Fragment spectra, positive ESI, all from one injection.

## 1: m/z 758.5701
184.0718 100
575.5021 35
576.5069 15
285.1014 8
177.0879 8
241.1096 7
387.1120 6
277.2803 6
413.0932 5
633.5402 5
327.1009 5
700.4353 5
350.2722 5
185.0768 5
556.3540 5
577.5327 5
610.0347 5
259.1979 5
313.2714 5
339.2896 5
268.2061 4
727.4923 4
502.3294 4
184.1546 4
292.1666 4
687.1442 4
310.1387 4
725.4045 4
[M+H]+ of PC 34:2, C42H80NO8P (rule-based lipid annotation). Only the total of carbons and double bonds is known. RT 8.6 min.
Peaks:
- 184.0718 C9H12O4+•
- 268.2061 C19H26N+
- 292.1666 C13H27NO4P+
- 339.2896 C21H39O3+
- 502.3294 C26H49NO6P+
- 575.5021 C37H67O4+

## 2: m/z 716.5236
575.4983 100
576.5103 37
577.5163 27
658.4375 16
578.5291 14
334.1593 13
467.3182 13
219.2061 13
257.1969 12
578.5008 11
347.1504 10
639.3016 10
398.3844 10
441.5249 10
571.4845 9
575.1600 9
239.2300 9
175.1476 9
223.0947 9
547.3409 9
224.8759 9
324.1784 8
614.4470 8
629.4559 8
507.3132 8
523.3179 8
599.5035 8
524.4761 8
[M+H]+ of PE 34:2, C39H74NO8P (rule-based lipid annotation). RT 8.6 min.
Peaks:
- 175.1476 C13H19+
- 547.3409 C28H52O8P+
- 571.4845 C34H68O4P+
- 576.5103 C33H71NO4P+
- 577.5163 C37H69O4+

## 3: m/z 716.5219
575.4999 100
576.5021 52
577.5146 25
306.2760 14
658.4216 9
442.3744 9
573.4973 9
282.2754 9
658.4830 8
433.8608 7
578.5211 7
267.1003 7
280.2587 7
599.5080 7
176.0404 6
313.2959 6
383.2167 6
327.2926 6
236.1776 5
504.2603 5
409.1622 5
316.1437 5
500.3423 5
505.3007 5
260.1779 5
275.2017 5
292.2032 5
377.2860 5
Fragments are those of a phosphatidylethanolamine. Mass fits PE 34:2, C39H74NO8P, as [M+H]+. RT 8.7 min.
Peaks:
- 292.2032 C14H31NO3P+
- 658.4830 C36H69NO7P+

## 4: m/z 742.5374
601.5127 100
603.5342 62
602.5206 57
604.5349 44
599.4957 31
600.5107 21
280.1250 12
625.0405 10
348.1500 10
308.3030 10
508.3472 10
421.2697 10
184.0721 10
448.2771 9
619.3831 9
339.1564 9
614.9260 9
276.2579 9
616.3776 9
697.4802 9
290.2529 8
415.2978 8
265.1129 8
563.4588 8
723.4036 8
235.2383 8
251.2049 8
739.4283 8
Ion formula C41H77NO8P+; adduct and structure open. Likely class: Glycerophospholipids. Confidence 0.94. RT 8.8 min.
Peaks:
- 339.1564 C14H28O7P+
- 415.2978 C23H44O4P+
- 421.2697 C21H42O6P+
- 563.4588 C35H64O3P+
- 600.5107 C35H71NO4P+
- 603.5342 C39H71O4+
- 697.4802 C39H70O8P+

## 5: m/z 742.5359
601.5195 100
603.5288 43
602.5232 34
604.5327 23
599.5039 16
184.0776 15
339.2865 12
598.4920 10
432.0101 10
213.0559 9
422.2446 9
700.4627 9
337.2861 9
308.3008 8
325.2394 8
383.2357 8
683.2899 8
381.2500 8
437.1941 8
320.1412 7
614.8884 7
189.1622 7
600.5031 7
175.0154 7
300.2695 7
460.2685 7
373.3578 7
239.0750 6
Ion formula C41H77NO8P+; adduct and structure open. Likely class: Glycerophospholipids. Confidence 0.96. RT 8.8 min.
Peaks:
- 175.0154 C6H8O4P+
- 300.2695 C21H34N+
- 320.1412 C17H23NO3P+
- 337.2861 C18H42O3P+
- 599.5039 C39H67O4+
- 601.5195 C39H69O4+

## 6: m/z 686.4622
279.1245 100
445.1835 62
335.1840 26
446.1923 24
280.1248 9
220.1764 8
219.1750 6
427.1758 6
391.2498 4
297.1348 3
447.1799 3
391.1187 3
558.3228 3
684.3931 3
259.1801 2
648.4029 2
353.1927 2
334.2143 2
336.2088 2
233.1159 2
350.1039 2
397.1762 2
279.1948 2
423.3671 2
Ion formula C40H64NO8+; adduct and structure open. Likely class: Benzene and substituted derivatives. Confidence 0.95. RT 8.9 min.
Peaks:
- 219.1750 C15H23O+
- 279.1245 C18H17NO2+•
- 335.1840 C19H27O5+
- 445.1835 C24H29O8+
- 446.1923 C24H30O8+•

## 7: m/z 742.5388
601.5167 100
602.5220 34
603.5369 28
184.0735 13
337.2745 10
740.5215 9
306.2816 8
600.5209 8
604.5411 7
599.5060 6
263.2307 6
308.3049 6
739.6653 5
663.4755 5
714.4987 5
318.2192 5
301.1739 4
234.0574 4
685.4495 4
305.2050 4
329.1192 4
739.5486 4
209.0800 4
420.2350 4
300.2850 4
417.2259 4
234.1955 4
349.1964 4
Ion formula C41H77NO8P+; adduct and structure open. Likely class: Glycerophospholipids. Confidence 0.99. RT 9.1 min.
Peaks:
- 184.0735 C5H15NO4P+
- 318.2192 C16H33NO3P+
- 337.2745 C21H37O3+
- 601.5167 C39H69O4+
- 603.5369 C39H71O4+
- 663.4755 C39H68O6P+

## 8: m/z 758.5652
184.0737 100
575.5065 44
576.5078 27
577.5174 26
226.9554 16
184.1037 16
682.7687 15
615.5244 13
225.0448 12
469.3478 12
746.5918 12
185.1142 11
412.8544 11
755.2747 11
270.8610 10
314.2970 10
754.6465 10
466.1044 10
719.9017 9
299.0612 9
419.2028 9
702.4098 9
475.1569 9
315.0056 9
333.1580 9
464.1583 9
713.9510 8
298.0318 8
Level 3: PC 34:2 | C42H80NO8P | [M+H]+. RT 12.2 min.
Peaks:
- 184.0737 C5H15NO4P+
- 575.5065 C40H65NO+•
- 577.5174 C37H69O4+

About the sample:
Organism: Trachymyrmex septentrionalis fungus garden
Instrument: maXis
Extract: dichloromethane/methanol
Method: C18 reversed phase, ESI, maXis Q-TOF
Material: fungus garden
Project: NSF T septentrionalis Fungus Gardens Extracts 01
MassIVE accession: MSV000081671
